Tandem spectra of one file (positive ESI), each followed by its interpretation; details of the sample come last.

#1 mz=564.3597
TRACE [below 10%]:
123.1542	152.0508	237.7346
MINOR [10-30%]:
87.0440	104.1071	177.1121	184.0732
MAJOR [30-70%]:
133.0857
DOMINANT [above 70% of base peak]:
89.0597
Ion formula C24H54NO13+; adduct and structure open. Retention 4.9 min.
Assigned peaks: m/z 87.0440 C4H7O2+; m/z 89.0597 C4H9O2+; m/z 133.0857 C6H13O3+; m/z 177.1121 C8H17O4+; m/z 184.0732 C9H12O4+•

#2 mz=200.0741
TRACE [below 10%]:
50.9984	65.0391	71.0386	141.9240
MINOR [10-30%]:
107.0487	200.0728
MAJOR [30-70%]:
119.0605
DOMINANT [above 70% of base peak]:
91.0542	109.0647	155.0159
Ion formula C9H14NO2S+; adduct and structure open. Retention 4.1 min.
Assigned peaks: m/z 65.0391 C5H5+ loss of C4H9NO2S; m/z 91.0542 C7H7+ loss of C2H7NO2S; m/z 107.0487 C7H7O+ loss of C2H7NOS; m/z 109.0647 C7H9O+ loss of C2H5NOS; m/z 155.0159 C7H7O2S+ loss of C2H7N; m/z 200.0728 precursor

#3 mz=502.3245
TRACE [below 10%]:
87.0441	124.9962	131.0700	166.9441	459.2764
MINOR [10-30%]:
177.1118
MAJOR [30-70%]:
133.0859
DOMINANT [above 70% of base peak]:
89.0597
Ion formula C22H48NO11+; adduct and structure open. Retention 2.8 min.
Ranked candidates: NCCOCCOCCOCCOCCOCCOCCOCCOCCOCCOCCO as [M+H]+: 14%; C=COCCOCCOCCOCCOCCOCCOCCOCCOCCOCCO as [M+NH4]+: 14%; 1,4,7,10,13,16,19,22,25,28,31-undecaoxacyclotritriacontane, C1COCCOCCOCCOCCOCCOCCOCCOCCOCCOCCO1 as [M+NH4]+: 6%; CC(C)(C)OC(=O)COCCOCCOCCOCCOCCOCCOCCOCCO as [M+NH4]+: 3%; none of these: 63%
Assigned peaks: m/z 87.0441 C4H7O2+; m/z 89.0597 C4H9O2+; m/z 131.0700 C6H11O3+; m/z 133.0859 C6H13O3+; m/z 177.1118 C8H17O4+

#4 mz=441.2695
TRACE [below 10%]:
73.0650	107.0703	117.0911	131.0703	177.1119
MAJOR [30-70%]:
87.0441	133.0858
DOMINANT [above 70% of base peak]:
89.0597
Ion formula C20H41O10+; adduct and structure open. Retention 3.2 min.
Ranked candidates: decaethylene glycol, OCCOCCOCCOCCOCCOCCOCCOCCOCCOCCO as [M+H-H2O]+: 20%; CCOCCOCCOCCOCCOCCOCCOCCOCCC(=O)OC as [M+H]+: 10%; C=COCCOCCOCCOCCOCCOCCOCCOCCOCCO as [M+H]+ (in silico): 7%; 1,4,7,10,13,16,19,22,25,28-decaoxacyclotriacontane, C1COCCOCCOCCOCCOCCOCCOCCOCCOCCO1 as [M+H]+: 5%; none of these: 58%
Assigned peaks: m/z 73.0650 C4H9O+; m/z 87.0441 C4H7O2+; m/z 89.0597 C4H9O2+; m/z 117.0911 C6H13O2+; m/z 131.0703 C6H11O3+; m/z 133.0858 C6H13O3+; m/z 177.1119 C8H17O4+

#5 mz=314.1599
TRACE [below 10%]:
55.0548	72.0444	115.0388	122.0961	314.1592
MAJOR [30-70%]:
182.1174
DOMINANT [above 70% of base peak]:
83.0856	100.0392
Precursor ion composition C15H24NO6+; no structure assigned. Retention 4.1 min.
Assigned peaks: m/z 55.0548 C4H7+; m/z 72.0444 C3H6NO+; m/z 83.0856 C6H11+; m/z 100.0392 C4H6NO2+; m/z 115.0388 C5H7O3+ loss of C10H17NO3; m/z 182.1174 C10H16NO2+ loss of C5H8O4; m/z 314.1592 precursor

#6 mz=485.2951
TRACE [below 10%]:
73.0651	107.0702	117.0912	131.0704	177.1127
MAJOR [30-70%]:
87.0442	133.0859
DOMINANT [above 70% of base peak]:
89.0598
Ion formula C22H45O11+; adduct and structure open. Retention 3.3 min.
Assigned peaks: m/z 73.0651 C4H9O+; m/z 87.0442 C4H7O2+; m/z 89.0598 C4H9O2+; m/z 107.0702 C4H11O3+; m/z 131.0704 C6H11O3+; m/z 133.0859 C6H13O3+; m/z 177.1127 C8H17O4+

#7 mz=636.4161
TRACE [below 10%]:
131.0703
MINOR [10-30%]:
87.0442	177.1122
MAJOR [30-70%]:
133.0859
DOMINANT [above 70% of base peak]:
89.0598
C28H62NO14+; most likely C28H58O14 as [M+NH4]+. No structure assigned. Likely class: Organooxygen compounds. Retention 3.1 min.
Ranked candidates for C28H58O14 [M+NH4]+: CCOCCOCCOCCOCCOCCOCCOCCOCCOCCOCCOCCOCCOCCO: 19%; OCCOCCOCCOCCOCCOCCOCCCCOCCOCCOCCOCCOCCOCCO (in silico): 13%; none of these: 68%
Assigned peaks: m/z 87.0442 C4H7O2+; m/z 89.0598 C4H9O2+; m/z 133.0859 C6H13O3+; m/z 177.1122 C8H17O4+

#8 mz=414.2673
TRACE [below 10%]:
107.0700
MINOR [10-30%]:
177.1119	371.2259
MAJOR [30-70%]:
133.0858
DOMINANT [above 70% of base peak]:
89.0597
Ion formula C18H40NO9+; adduct and structure open. Retention 2.5 min.
Ranked candidates: C=COCCOCCOCCOCCOCCOCCOCCOCCO as [M+NH4]+: 45%; NCCOCCOCCOCCOCCOCCOCCOCCOCCO as [M+H]+: 21%; CCCC(=O)OCCOCCOCCOCCOCCOCCOCCO as [M+NH4]+: 4%; none of these: 30%
Assigned peaks: m/z 89.0597 C4H9O2+; m/z 133.0858 C6H13O3+; m/z 177.1119 C8H17O4+

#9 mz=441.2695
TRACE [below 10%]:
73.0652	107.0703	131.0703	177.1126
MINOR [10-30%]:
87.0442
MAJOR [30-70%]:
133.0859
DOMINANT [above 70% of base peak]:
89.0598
Ion formula C20H41O10+; adduct and structure open. Retention 2.8 min.
Ranked candidates: decaethylene glycol, OCCOCCOCCOCCOCCOCCOCCOCCOCCOCCO as [M+H-H2O]+: 20%; CCOCCOCCOCCOCCOCCOCCOCCOCCC(=O)OC as [M+H]+: 10%; C=COCCOCCOCCOCCOCCOCCOCCOCCOCCO as [M+H]+ (in silico): 7%; 1,4,7,10,13,16,19,22,25,28-decaoxacyclotriacontane, C1COCCOCCOCCOCCOCCOCCOCCOCCOCCO1 as [M+H]+: 5%; none of these: 58%
Assigned peaks: m/z 87.0442 C4H7O2+; m/z 89.0598 C4H9O2+; m/z 131.0703 C6H11O3+; m/z 133.0859 C6H13O3+

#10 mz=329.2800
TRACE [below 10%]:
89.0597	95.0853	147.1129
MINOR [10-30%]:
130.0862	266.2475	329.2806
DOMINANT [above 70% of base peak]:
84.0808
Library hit: Lauroyl Lysine; C18H36N2O3; [M+H]+; CCCCCCCCCCCC(=O)NCCCCC(N)C(=O)O. Chain isomers are possible. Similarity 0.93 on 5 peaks. Retention 5.0 min.
Assigned peaks: m/z 84.0808 C5H10N+; m/z 130.0862 C6H12NO2+ loss of C12H25NO; m/z 147.1129 C6H15N2O2+ loss of C12H22O; m/z 266.2475 C17H32NO+ loss of CH5NO2; m/z 329.2806 precursor

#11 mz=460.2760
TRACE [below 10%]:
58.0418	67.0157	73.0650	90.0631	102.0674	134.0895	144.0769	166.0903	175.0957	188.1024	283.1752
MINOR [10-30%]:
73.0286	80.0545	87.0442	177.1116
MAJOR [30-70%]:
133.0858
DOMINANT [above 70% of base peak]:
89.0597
C19H42NO11+; most likely C19H38O11 as [M+NH4]+. No structure assigned. Retention 3.9 min.
Ranked candidates for C19H38O11 [M+NH4]+: O=COCCOCCOCCOCCOCCOCCOCCOCCOCCO (in silico): 21%; none of these: 79%
Assigned peaks: m/z 73.0286 C3H5O2+; m/z 73.0650 C4H9O+; m/z 87.0442 C4H7O2+; m/z 89.0597 C4H9O2+; m/z 133.0858 C6H13O3+; m/z 175.0957 C8H15O4+; m/z 177.1116 C8H17O4+; m/z 283.1752 C12H27O7+ loss of C7H15NO4

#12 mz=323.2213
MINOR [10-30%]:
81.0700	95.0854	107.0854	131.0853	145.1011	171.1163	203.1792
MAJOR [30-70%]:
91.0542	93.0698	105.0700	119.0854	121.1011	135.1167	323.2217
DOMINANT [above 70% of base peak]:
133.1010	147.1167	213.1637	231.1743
Level 3: related to the [M+H]+ ion of Dihydrotestosterone, CC12CCC3C(CCC4CC(=O)CCC43C)C1CCC2O, with +O2 (+31.9898 Da). Ion C19H31O4+, neutral C19H30O4. The scaffold is a hypothesis. Retention 5.2 min.
Assigned peaks: m/z 81.0700 C6H9+; m/z 91.0542 C7H7+; m/z 93.0698 C7H9+; m/z 95.0854 C7H11+; m/z 105.0700 C8H9+; m/z 107.0854 C8H11+; m/z 119.0854 C9H11+; m/z 121.1011 C9H13+; m/z 131.0853 C10H11+ loss of C9H20O4; m/z 133.1010 C10H13+ loss of C9H18O4; m/z 135.1167 C10H15+ loss of C9H16O4; m/z 145.1011 C11H13+ loss of C8H18O4; m/z 147.1167 C11H15+ loss of C8H16O4; m/z 171.1163 C13H15+ loss of C6H16O4; m/z 203.1792 C15H23+ loss of C4H8O4; m/z 213.1637 C16H21+ loss of C3H10O4; m/z 323.2217 precursor

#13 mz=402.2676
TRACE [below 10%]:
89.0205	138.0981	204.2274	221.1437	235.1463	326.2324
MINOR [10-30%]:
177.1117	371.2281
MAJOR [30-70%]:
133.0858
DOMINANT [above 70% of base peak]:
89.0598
C17H40NO9+; most likely C17H36O9 as [M+NH4]+. No structure assigned. Retention 2.5 min.
Ranked candidates for C17H36O9 [M+NH4]+: COCCOCCOCCOCCOCCOCCOCCOCCO: 23%; OCCOCCOCCOCCCOCCOCCOCCOCCO (in silico): 6%; OCCOCCOCCCOCCOCCOCCOCCOCCO (in silico): 3%; none of these: 68%
Assigned peaks: m/z 89.0598 C4H9O2+; m/z 133.0858 C6H13O3+; m/z 177.1117 C8H17O4+; m/z 371.2281 C16H35O9+ loss of CH5N

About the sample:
Source given for the study: environmental samples
Acquired on: Q Exactive
Study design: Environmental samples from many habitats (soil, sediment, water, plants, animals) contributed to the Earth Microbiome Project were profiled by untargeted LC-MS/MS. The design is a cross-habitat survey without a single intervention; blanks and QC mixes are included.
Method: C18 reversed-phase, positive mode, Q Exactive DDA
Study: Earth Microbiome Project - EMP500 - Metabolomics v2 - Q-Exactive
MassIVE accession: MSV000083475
